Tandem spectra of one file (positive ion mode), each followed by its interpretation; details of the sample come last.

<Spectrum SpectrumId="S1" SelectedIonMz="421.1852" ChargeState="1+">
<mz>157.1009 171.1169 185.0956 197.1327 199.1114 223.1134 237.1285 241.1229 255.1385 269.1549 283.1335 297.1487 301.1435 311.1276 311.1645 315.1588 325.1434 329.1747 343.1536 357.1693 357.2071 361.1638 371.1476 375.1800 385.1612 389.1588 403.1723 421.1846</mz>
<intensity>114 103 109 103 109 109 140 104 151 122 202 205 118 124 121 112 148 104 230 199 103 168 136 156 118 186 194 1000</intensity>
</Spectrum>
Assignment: Likely formula C22H28O8 ([M+H]+, ion C22H29O8+). RT = 449 s.
Annotated peaks: 157.1009 C12H13+ | 171.1169 C13H15+ | 185.0956 C13H13O+ | 197.1327 C15H17+ | 199.1114 C14H15O+ | 241.1229 C16H17O2+ | 255.1385 C17H19O2+ | 283.1335 C18H19O3+ | 297.1487 C19H21O3+ | 301.1435 C18H21O4+ | 311.1276 C19H19O4+ | 311.1645 C20H23O3+ | 315.1588 C19H23O4+ | 325.1434 C20H21O4+ loss of C2H8O4 | 329.1747 C20H25O4+ loss of C2H4O4 | 343.1536 C20H23O5+ loss of C2H6O3 | 357.1693 C21H25O5+ loss of CH2O2 + H2O | 361.1638 C20H25O6+ loss of C2H4O2 | 371.1476 C21H23O6+ loss of CH6O2 | 375.1800 C21H27O6+ loss of CH2O2 | 389.1588 C21H25O7+ loss of CH4O | 421.1846 C22H29O8+ (precursor)

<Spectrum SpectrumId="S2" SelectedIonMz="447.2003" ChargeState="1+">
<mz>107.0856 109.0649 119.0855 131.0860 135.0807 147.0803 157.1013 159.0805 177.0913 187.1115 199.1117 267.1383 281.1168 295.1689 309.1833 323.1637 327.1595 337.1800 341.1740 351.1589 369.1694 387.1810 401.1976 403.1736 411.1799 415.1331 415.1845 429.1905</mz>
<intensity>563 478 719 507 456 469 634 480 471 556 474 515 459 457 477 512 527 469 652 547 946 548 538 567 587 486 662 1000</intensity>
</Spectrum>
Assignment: Likely formula C24H30O8 ([M+H]+, ion C24H31O8+). RT = 450 s.
Annotated peaks: 107.0856 C8H11+ | 109.0649 C7H9O+ | 119.0855 C9H11+ | 131.0860 C10H11+ | 135.0807 C9H11O+ | 147.0803 C10H11O+ | 157.1013 C12H13+ | 159.0805 C11H11O+ | 177.0913 C11H13O2+ | 187.1115 C13H15O+ | 199.1117 C14H15O+ | 267.1383 C18H19O2+ | 281.1168 C18H17O3+ | 295.1689 C20H23O2+ | 323.1637 C21H23O3+ | 327.1595 C20H23O4+ | 337.1800 C22H25O3+ | 341.1740 C21H25O4+ | 351.1589 C22H23O4+ loss of C2H8O4 | 369.1694 C22H25O5+ loss of C2H6O3 | 387.1810 C22H27O6+ loss of C2H4O2 | 403.1736 C22H27O7+ loss of C2H4O | 411.1799 C24H27O6+ loss of 2 H2O | 429.1905 C24H29O7+ loss of H2O

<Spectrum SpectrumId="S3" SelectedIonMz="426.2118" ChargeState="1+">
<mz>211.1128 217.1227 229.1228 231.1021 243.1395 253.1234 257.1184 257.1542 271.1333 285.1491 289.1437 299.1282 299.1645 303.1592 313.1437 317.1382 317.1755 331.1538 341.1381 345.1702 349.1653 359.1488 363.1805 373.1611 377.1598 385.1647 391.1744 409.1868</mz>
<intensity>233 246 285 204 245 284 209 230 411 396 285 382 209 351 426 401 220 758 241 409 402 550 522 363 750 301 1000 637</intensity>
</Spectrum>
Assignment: Likely formula C21H28O8 ([M+NH4]+, ion C21H32NO8+). RT = 452 s.
Annotated peaks: 217.1227 C14H17O2+ | 229.1228 C15H17O2+ | 231.1021 C14H15O3+ | 257.1542 C17H21O2+ | 285.1491 C18H21O3+ | 289.1437 C17H21O4+ | 299.1282 C18H19O4+ | 299.1645 C19H23O3+ | 303.1592 C18H23O4+ | 313.1437 C19H21O4+ | 317.1382 C18H21O5+ | 317.1755 C19H25O4+ | 331.1538 C19H23O5+ loss of C2H9NO3 | 341.1381 C20H21O5+ loss of CH11NO3 | 345.1702 C20H25O5+ loss of CH7NO3 | 349.1653 C19H25O6+ loss of C2H7NO2 | 359.1488 C20H23O6+ loss of CH9NO2 | 363.1805 C20H27O6+ loss of CH5NO2 | 377.1598 C20H25O7+ loss of CH7NO | 391.1744 C21H27O7+ loss of H2O + NH3 | 409.1868 C21H29O8+ loss of NH3

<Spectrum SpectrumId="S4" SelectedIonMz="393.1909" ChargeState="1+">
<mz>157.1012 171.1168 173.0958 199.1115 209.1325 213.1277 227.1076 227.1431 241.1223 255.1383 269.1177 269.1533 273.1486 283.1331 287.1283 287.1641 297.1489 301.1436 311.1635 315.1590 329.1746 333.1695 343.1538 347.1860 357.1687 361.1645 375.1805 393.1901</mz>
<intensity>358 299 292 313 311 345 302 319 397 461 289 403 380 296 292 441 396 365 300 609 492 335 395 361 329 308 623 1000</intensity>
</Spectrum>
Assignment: Likely formula C21H28O7 ([M+H]+, ion C21H29O7+). RT = 453 s.
Annotated peaks: 157.1012 C12H13+ | 171.1168 C13H15+ | 173.0958 C12H13O+ | 199.1115 C14H15O+ | 209.1325 C16H17+ | 213.1277 C15H17O+ | 227.1076 C15H15O2+ | 227.1431 C16H19O+ | 241.1223 C16H17O2+ | 255.1383 C17H19O2+ | 269.1533 C18H21O2+ | 273.1486 C17H21O3+ | 283.1331 C18H19O3+ | 287.1283 C17H19O4+ | 287.1641 C18H23O3+ | 297.1489 C19H21O3+ loss of C2H8O4 | 301.1436 C18H21O4+ loss of C3H8O3 | 311.1635 C20H23O3+ loss of CH6O4 | 315.1590 C19H23O4+ loss of C2H6O3 | 329.1746 C20H25O4+ loss of CH2O2 + H2O | 333.1695 C19H25O5+ loss of C2H4O2 | 343.1538 C20H23O5+ loss of CH6O2 | 347.1860 C20H27O5+ loss of CH2O2 | 357.1687 C21H25O5+ loss of 2 H2O | 361.1645 C20H25O6+ loss of CH4O | 375.1805 C21H27O6+ loss of H2O | 393.1901 C21H29O7+ (precursor)

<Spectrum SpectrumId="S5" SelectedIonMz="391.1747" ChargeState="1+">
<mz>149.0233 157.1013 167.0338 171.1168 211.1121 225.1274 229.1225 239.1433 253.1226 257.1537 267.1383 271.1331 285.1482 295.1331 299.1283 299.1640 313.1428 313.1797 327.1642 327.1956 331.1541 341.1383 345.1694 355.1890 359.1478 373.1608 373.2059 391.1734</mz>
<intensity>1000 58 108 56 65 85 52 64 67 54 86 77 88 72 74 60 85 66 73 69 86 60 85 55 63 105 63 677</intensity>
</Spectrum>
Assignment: The ion is C21H27O7+. RT = 453 s.
Annotated peaks: 149.0233 C8H5O3+ | 157.1013 C12H13+ | 167.0338 C8H7O4+ | 171.1168 C13H15+ | 211.1121 C15H15O+ | 225.1274 C16H17O+ | 229.1225 C15H17O2+ | 239.1433 C17H19O+ | 253.1226 C17H17O2+ | 257.1537 C17H21O2+ | 267.1383 C18H19O2+ | 271.1331 C17H19O3+ | 285.1482 C18H21O3+ | 295.1331 C19H19O3+ loss of C2H8O4 | 299.1283 C18H19O4+ loss of C3H8O3 | 299.1640 C19H23O3+ loss of C2H4O4 | 313.1428 C19H21O4+ loss of C2H6O3 | 313.1797 C20H25O3+ loss of CH2O4 | 331.1541 C19H23O5+ loss of C2H4O2 | 341.1383 C20H21O5+ loss of CH6O2 | 345.1694 C20H25O5+ loss of CH2O2 | 359.1478 C20H23O6+ loss of CH4O | 391.1734 C21H27O7+ (precursor)

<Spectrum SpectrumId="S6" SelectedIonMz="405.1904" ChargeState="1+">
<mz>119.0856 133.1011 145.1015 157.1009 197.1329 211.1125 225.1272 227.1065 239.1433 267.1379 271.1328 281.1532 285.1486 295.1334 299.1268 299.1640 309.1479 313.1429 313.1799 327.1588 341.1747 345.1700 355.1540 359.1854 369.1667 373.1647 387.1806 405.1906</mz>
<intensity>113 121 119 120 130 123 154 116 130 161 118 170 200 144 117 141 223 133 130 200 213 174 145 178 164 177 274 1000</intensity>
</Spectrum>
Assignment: The ion is C22H29O7+. RT = 453 s.
Annotated peaks: 119.0856 C9H11+ | 133.1011 C10H13+ | 145.1015 C11H13+ | 157.1009 C12H13+ | 197.1329 C15H17+ | 211.1125 C15H15O+ | 225.1272 C16H17O+ | 227.1065 C15H15O2+ | 239.1433 C17H19O+ | 267.1379 C18H19O2+ | 271.1328 C17H19O3+ | 281.1532 C19H21O2+ | 285.1486 C18H21O3+ | 295.1334 C19H19O3+ | 299.1268 C18H19O4+ | 299.1640 C19H23O3+ | 309.1479 C20H21O3+ loss of C2H8O4 | 313.1429 C19H21O4+ loss of C3H8O3 | 313.1799 C20H25O3+ loss of C2H4O4 | 327.1588 C20H23O4+ loss of C2H6O3 | 341.1747 C21H25O4+ loss of CH2O2 + H2O | 345.1700 C20H25O5+ loss of C2H4O2 | 355.1540 C21H23O5+ loss of CH6O2 | 359.1854 C21H27O5+ loss of CH2O2 | 373.1647 C21H25O6+ loss of CH4O | 387.1806 C22H27O6+ loss of H2O | 405.1906 C22H29O7+ (precursor)

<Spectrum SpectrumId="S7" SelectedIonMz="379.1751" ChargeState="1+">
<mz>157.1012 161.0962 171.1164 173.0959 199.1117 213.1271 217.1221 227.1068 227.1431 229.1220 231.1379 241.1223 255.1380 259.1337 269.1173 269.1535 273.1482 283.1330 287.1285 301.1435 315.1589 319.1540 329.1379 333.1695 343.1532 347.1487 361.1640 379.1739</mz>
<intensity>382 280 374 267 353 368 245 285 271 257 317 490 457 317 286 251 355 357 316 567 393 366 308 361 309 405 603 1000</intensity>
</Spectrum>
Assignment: Likely formula C20H26O7 ([M+H]+, ion C20H27O7+). RT = 454 s.
Annotated peaks: 157.1012 C12H13+ | 161.0962 C11H13O+ | 171.1164 C13H15+ | 173.0959 C12H13O+ | 199.1117 C14H15O+ | 213.1271 C15H17O+ | 217.1221 C14H17O2+ | 227.1068 C15H15O2+ | 227.1431 C16H19O+ | 229.1220 C15H17O2+ | 231.1379 C15H19O2+ | 241.1223 C16H17O2+ | 255.1380 C17H19O2+ | 259.1337 C16H19O3+ | 269.1173 C17H17O3+ | 269.1535 C18H21O2+ | 273.1482 C17H21O3+ | 283.1330 C18H19O3+ loss of C2H8O4 | 287.1285 C17H19O4+ loss of C3H8O3 | 301.1435 C18H21O4+ loss of C2H6O3 | 315.1589 C19H23O4+ loss of CH2O2 + H2O | 319.1540 C18H23O5+ loss of C2H4O2 | 329.1379 C19H21O5+ loss of CH6O2 | 333.1695 C19H25O5+ loss of CH2O2 | 343.1532 C20H23O5+ loss of 2 H2O | 347.1487 C19H23O6+ loss of CH4O | 361.1640 C20H25O6+ loss of H2O | 379.1739 C20H27O7+ (precursor)

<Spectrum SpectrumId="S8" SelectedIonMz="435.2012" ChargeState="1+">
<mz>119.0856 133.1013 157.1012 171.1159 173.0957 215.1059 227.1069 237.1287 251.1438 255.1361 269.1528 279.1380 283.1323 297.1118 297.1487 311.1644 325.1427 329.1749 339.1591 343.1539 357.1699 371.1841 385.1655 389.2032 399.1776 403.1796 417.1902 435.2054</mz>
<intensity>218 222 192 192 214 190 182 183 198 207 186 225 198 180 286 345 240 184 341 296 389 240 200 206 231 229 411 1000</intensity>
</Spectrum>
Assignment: Likely formula C23H30O8 ([M+H]+, ion C23H31O8+). Class: Prenol lipids. RT = 454 s.
Annotated peaks: 119.0856 C9H11+ | 133.1013 C10H13+ | 157.1012 C12H13+ | 171.1159 C13H15+ | 173.0957 C12H13O+ | 215.1059 C14H15O2+ | 227.1069 C15H15O2+ | 251.1438 C18H19O+ | 269.1528 C18H21O2+ | 283.1323 C18H19O3+ | 297.1487 C19H21O3+ | 311.1644 C20H23O3+ | 325.1427 C20H21O4+ | 329.1749 C20H25O4+ | 339.1591 C21H23O4+ loss of C2H8O4 | 343.1539 C20H23O5+ loss of C3H8O3 | 357.1699 C21H25O5+ loss of C2H6O3 | 371.1841 C22H27O5+ loss of CH2O2 + H2O | 385.1655 C22H25O6+ loss of CH6O2 | 417.1902 C23H29O7+ loss of H2O | 435.2054 C23H31O8+ (precursor)

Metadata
Source given for the study: environmental samples
Mass spectrometer: Q Exactive
Study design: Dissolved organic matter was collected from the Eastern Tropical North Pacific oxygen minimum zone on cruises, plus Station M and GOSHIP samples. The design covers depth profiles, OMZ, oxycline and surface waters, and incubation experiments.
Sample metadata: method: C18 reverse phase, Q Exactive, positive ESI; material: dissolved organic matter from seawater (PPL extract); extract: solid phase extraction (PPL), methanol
Data set: Lab ETNP 2017 and 2018
Keywords: DOM, marine metabolomes
Accession: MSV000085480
